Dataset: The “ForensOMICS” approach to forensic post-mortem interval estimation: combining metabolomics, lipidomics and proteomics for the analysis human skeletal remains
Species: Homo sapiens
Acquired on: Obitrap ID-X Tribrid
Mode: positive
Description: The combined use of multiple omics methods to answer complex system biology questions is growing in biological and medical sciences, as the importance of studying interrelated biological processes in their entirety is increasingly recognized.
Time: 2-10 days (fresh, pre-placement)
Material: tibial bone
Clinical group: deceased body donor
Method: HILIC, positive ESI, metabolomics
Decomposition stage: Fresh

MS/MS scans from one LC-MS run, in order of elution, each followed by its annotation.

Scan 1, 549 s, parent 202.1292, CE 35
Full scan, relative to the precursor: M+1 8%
55.054 (1.4), 60.055 (9.1), 68.049 (1.5), 70.065 (65.3) C4H8N+, 71.049 (4.4) C4H7O+, 73.039 (1.3), 80.049 (1.6), 81.033 (1.0),
88.075 (1.0), 95.060 (17.9) C5H7N2+, 97.075 (8.8) C5H9N2+, 98.059 (100.0) C5H8NO+, 112.086 (20.0) C5H10N3+, 114.102 (5.5) C5H12N3+, 115.086 (66.2) C5H11N2O+, 125.070 (3.5),
126.054 (1.6), 140.081 (7.1) C6H10N3O+, 142.097 (1.9), 143.081 (68.0) C6H11N2O2+, 157.108 (43.7) C6H13N4O+, 160.107 (1.2), 167.092 (1.2), 168.076 (4.5),
174.134 (2.5), 185.102 (10.7) C7H13N4O2+, 202.129 (58.8) C7H16N5O2+ (precursor)
Interpretation: Composition C7H16N5O2+; not identified further. Likely class: Carboxylic acids and derivatives. (p = 1.00)

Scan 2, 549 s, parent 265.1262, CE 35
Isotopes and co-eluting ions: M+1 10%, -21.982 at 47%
78.883 (2.0), 92.069 (1.9), 168.073 (4.2) C5H11N3NaO2+, 247.115 (2.7) C10H16N4NaO2+, 265.126 (100.0) C10H18N4NaO3+ (precursor)
Interpretation: Ion C10H18N4NaO3+, likely [M+Na]+ of C10H18N4O3; structure open. Likely class: Carboxylic acids and derivatives. This ion alone may not settle the call. (p = 0.93)

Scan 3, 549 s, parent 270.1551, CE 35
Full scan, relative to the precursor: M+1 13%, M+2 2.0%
68.049 (1.9), 70.065 (2.6), 86.060 (6.6) C4H8NO+, 98.059 (5.1) C5H8NO+, 114.054 (1.2), 120.080 (3.8), 123.055 (1.5), 141.065 (15.7) C6H9N2O2+,
165.101 (15.5) C9H13N2O+, 183.112 (9.3) C9H15N2O2+, 192.112 (1.9), 210.123 (7.0) C10H16N3O2+, 211.107 (100.0) C10H15N2O3+, 253.129 (2.0), 270.155 (64.1) C11H20N5O3+ (precursor)
Interpretation: Ion C11H20N5O3+, likely [M+H]+ of C11H19N5O3; structure open. (p = 0.97).
Chance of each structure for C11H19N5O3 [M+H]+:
N=C(N)NCCCC1NC(=O)C2CC(O)CN2C1=O (in silico), p=0.20
not listed, p=0.80

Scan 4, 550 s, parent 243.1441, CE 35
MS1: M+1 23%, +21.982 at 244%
60.023 (1.6), 70.065 (100.0) C4H8N+, 115.839 (2.0), 129.065 (2.3), 133.059 (1.5), 141.102 (19.3) C7H13N2O+, 146.092 (4.2) C5H12N3O2+, 169.096 (15.2) C8H13N2O2+,
197.205 (1.7), 237.243 (1.5), 243.144 (4.1) C10H19N4O3+ (precursor)
Interpretation: Ion C10H19N4O3+, likely [M+H]+ of C10H18N4O3; structure open. Likely class: Carboxylic acids and derivatives. (p = 1.00).
Chance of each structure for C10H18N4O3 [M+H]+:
CC(NC(=O)C1CCCN1)C(=O)NCC(N)=O (in silico), p=0.23
not listed, p=0.77

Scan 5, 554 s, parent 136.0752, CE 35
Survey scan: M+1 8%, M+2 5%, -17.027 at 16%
60.903 (3.1), 65.038 (5.9) C5H5+, 91.054 (100.0) C7H7+, 107.049 (7.4) C7H7O+, 119.035 (4.1), 119.049 (17.6) C8H7O+, 136.075 (14.7) C8H10NO+ (precursor)
Interpretation: Composition C8H10NO+; not identified further. Likely class: Phenols. May be an in-source fragment. (p = 1.00)

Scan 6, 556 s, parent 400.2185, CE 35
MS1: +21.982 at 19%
70.065 (100.0) C4H8N+, 70.945 (13.0), 72.081 (13.9) C4H10N+, 86.060 (10.9) C4H8NO+, 127.086 (31.7) C6H11N2O+, 141.102 (17.7) C7H13N2O+, 149.159 (13.2), 155.081 (24.7) C7H11N2O2+,
169.097 (18.7) C8H13N2O2+, 244.128 (59.7) C10H18N3O4+, 272.232 (12.5) C14H30N3O2+, 293.138 (11.3), 301.149 (21.6) C12H21N4O5+, 400.223 (13.1)
Interpretation: Ion C17H30N5O6+, likely [M+H]+ of C17H29N5O6; structure open. Likely class: Polypeptides. (p = 0.97).
Chance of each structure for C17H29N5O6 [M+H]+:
CC(NC(=O)C1CCCN1C(=O)CNC(=O)C(N)C(C)C)C(=O)NCC(=O)O (in silico), p=0.20
not listed, p=0.80

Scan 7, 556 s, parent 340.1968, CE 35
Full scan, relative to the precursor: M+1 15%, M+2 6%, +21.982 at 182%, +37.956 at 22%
70.065 (100.0) C4H8N+, 71.073 (9.1), 102.999 (10.8), 115.086 (34.7) C5H11N2O+, 127.086 (23.8) C6H11N2O+, 141.102 (25.6) C7H13N2O+, 155.081 (12.0) C7H11N2O2+, 169.096 (20.8) C8H13N2O2+,
172.107 (24.7) C7H14N3O2+, 186.948 (9.8), 226.118 (17.5) C10H16N3O3+, 334.315 (9.0)
Interpretation: Ion C15H26N5O4+, likely [M+H]+ of C15H25N5O4; structure open. Likely class: Polypeptides. (p = 0.99).
Chance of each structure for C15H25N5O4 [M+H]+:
CC(NC(=O)C1CCCN1)C(=O)NCC(=O)N1CCCC1C(N)=O (in silico), p=0.15
not listed, p=0.85

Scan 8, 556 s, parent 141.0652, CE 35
70.065 (16.1) C4H8N+, 72.080 (13.4), 80.948 (13.2), 87.010 (12.0), 95.060 (100.0) C5H7N2+, 96.068 (37.9), 98.096 (14.6), 116.971 (18.4),
141.065 (53.1) C6H9N2O2+ (precursor)
Interpretation: Ion C6H9N2O2+, likely [M+H]+ of C6H8N2O2; structure open. (p = 0.98).
Chance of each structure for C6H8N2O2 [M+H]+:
Methylimidazoleacetic acid, Cn1cnc(CC(=O)O)c1, p=0.34
not listed, p=0.66

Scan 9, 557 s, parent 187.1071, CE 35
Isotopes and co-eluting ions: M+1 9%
70.065 (100.0) C4H8N+, 88.021 (1.8), 100.075 (7.0) C5H10NO+, 100.956 (1.1), 118.967 (3.3), 119.974 (3.6), 128.070 (9.6) C6H10NO2+, 187.107 (6.6) C8H15N2O3+ (precursor)
Interpretation: Ion C8H15N2O3+, likely [M+H]+ of C8H14N2O3; structure open. Likely class: Carboxylic acids and derivatives. (p = 0.95).
Chance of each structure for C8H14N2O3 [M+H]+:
H-pro-ala-oh, CC(NC(=O)C1CCCN1)C(=O)O, p=0.38
Alanyl-proline, CC(N)C(=O)N1CCCC1C(=O)O, p=0.04
not listed, p=0.58

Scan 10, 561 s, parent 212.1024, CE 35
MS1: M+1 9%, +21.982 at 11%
57.070 (3.6), 58.977 (3.8), 60.055 (6.2), 70.065 (16.1) C4H8N+, 85.039 (25.2) C3H5N2O+, 98.060 (43.2) C5H8NO+, 100.033 (3.9), 113.034 (4.8) C4H5N2O2+,
127.086 (47.5) C6H11N2O+, 137.998 (4.2), 155.081 (100.0) C7H11N2O2+, 172.107 (4.2), 197.103 (14.0)
Interpretation: Ion C9H14N3O3+, likely [M+H]+ of C9H13N3O3; structure open. (p = 0.70).
Chance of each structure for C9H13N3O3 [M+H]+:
CN(C)C=C1C(=O)N(C)C(=O)N(C)C1=O, p=0.09
C=C(C)Cn1c(=O)n(C)c(=O)n(C)c1=O, p=0.04
not listed, p=0.87

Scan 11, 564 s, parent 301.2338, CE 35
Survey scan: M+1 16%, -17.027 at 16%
59.060 (11.1) C2H7N2+, 60.055 (9.1), 70.065 (68.5) C4H8N+, 81.070 (7.1) C6H9+, 88.112 (5.5) C5H14N+, 112.086 (16.9) C5H10N3+, 115.086 (9.3) C5H11N2O+, 145.133 (17.5) C7H17N2O+,
154.097 (14.0) C7H12N3O+, 157.108 (10.9) C6H13N4O+, 158.915 (5.0), 169.108 (14.6) C7H13N4O+, 190.841 (5.0), 197.102 (8.9), 256.751 (5.3), 284.207 (15.5) C13H26N5O2+,
301.233 (100.0) C13H29N6O2+ (precursor)
Interpretation: Ion C13H29N6O2+, likely [M+H]+ of C13H28N6O2; structure open. Likely class: Carboxylic acids and derivatives. (p = 0.98).
Chance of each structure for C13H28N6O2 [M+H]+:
CC(C)CCNC(=O)CNC(=O)C(N)CCCN=C(N)N (in silico), p=0.09
CCC(C)CNC(=O)CNC(=O)C(N)CCCN=C(N)N (in silico), p=0.08
not listed, p=0.83

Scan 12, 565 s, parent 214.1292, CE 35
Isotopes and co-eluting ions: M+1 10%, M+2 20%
60.055 (5.3), 70.065 (11.3) C4H8N+, 72.952 (4.7), 84.991 (4.7), 85.039 (18.5) C3H5N2O+, 98.060 (23.1) C5H8NO+, 127.086 (33.8) C6H11N2O+, 145.949 (5.0),
155.081 (100.0) C7H11N2O2+, 160.165 (4.8), 197.103 (10.6) C8H13N4O2+, 214.129 (44.4) C8H16N5O2+ (precursor)
Interpretation: Ion C8H16N5O2+, likely [M+H]+ of C8H15N5O2; structure open. Likely class: Carboxylic acids and derivatives. (p = 0.99).
Chance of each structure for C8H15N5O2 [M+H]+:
2-[3-[(2S)-3,6-dioxopiperazin-2-yl]propyl]guanidine, NC(N)=NCCCC1NC(=O)CNC1=O, p=0.46
not listed, p=0.54

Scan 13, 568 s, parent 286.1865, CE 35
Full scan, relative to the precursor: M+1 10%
69.058 (5.3), 70.065 (100.0) C4H8N+, 130.086 (10.0) C6H12NO2+, 140.081 (13.9) C6H10N3O+, 147.113 (4.6) C6H15N2O2+, 172.108 (22.5) C7H14N3O2+, 185.103 (5.2) C7H13N4O2+, 189.134 (5.9) C7H17N4O2+,
211.766 (4.1), 221.914 (4.3), 244.164 (5.1) C11H22N3O3+, 262.151 (5.0), 269.160 (25.3) C12H21N4O3+, 286.187 (87.3) C12H24N5O3+ (precursor)
Interpretation: Ion C12H24N5O3+, likely [M+H]+ of C12H23N5O3; structure open. Likely class: Carboxylic acids and derivatives. (p = 0.98)

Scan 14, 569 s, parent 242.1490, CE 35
70.065 (10.5) C4H8N+, 84.080 (21.6) C5H10N+, 85.078 (10.7), 86.060 (28.1) C4H8NO+, 125.113 (11.2), 141.065 (78.9) C6H9N2O2+, 150.965 (12.0), 151.933 (10.9),
170.068 (12.1) C7H10N2O3+•, 225.122 (100.0) C11H17N2O3+, 242.149 (41.5) C11H20N3O3+ (precursor)
Interpretation: Ion C11H20N3O3+, likely [M+H]+ of C11H19N3O3; structure open. Likely class: Carboxylic acids and derivatives. (p = 0.86).
Chance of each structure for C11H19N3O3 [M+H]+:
NCCCCC1NC(=O)C2CC(O)CN2C1=O (in silico), p=0.12
not listed, p=0.88

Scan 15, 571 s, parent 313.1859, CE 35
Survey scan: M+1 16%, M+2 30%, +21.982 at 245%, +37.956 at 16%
70.065 (100.0) C4H8N+, 122.866 (11.9), 127.086 (11.3) C6H11N2O+, 141.102 (16.6) C7H13N2O+, 150.142 (9.6), 155.081 (14.8) C7H11N2O2+, 156.057 (10.1) C11H8O+•, 186.123 (38.5) C8H16N3O2+,
186.131 (11.7), 226.117 (27.5) C10H16N3O3+, 269.159 (14.2) C12H21N4O3+
Interpretation: Ion C14H25N4O4+, likely [M+H]+ of C14H24N4O4; structure open. (p = 0.97)

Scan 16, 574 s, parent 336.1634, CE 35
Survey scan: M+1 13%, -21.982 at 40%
86.060 (15.9) C4H8NO+, 120.080 (20.6) C8H10N+, 132.065 (14.8) C5H10NO3+, 177.012 (4.9), 189.086 (28.8) C7H13N2O4+, 244.792 (6.0), 336.163 (100.0) C13H23N5NaO4+ (precursor)
Interpretation: Ion C13H23N5NaO4+, likely [M+Na]+ of C13H23N5O4; structure open. This ion alone may not settle the call. (p = 0.92)

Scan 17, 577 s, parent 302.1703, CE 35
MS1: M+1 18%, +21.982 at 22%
59.060 (33.6) C2H7N2+, 86.060 (88.1) C4H8NO+, 86.096 (68.6) C5H12N+, 132.065 (100.0) C5H10NO3+, 143.117 (48.7) C7H15N2O+, 153.046 (12.8), 168.024 (14.6), 189.086 (79.1) C7H13N2O4+,
282.301 (13.5), 292.735 (14.8)
Interpretation: Ion C13H24N3O5+, likely [M+H]+ of C13H23N3O5; structure open. (p = 0.96).
Chance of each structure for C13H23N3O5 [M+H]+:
CCC(C)C(N)C(=O)NCC(=O)N1CC(O)CC1C(=O)O (in silico), p=0.07
CC(C)CC(N)C(=O)NCC(=O)N1CC(O)CC1C(=O)O (in silico), p=0.07
not listed, p=0.86

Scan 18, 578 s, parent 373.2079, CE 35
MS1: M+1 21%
62.052 (20.9), 78.113 (18.9), 86.060 (47.8) C4H8NO+, 86.096 (100.0) C5H12N+, 86.099 (19.8), 132.065 (65.5) C5H10NO3+, 260.123 (55.5) C10H18N3O5+
Interpretation: Ion C16H29N4O6+, likely [M+H]+ of C16H28N4O6; structure open. (p = 0.92).
Chance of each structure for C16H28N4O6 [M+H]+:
CC(C)CC(NC(=O)CNC(=O)C(C)N)C(=O)N1CC(O)CC1C(=O)O (in silico), p=0.18
not listed, p=0.82
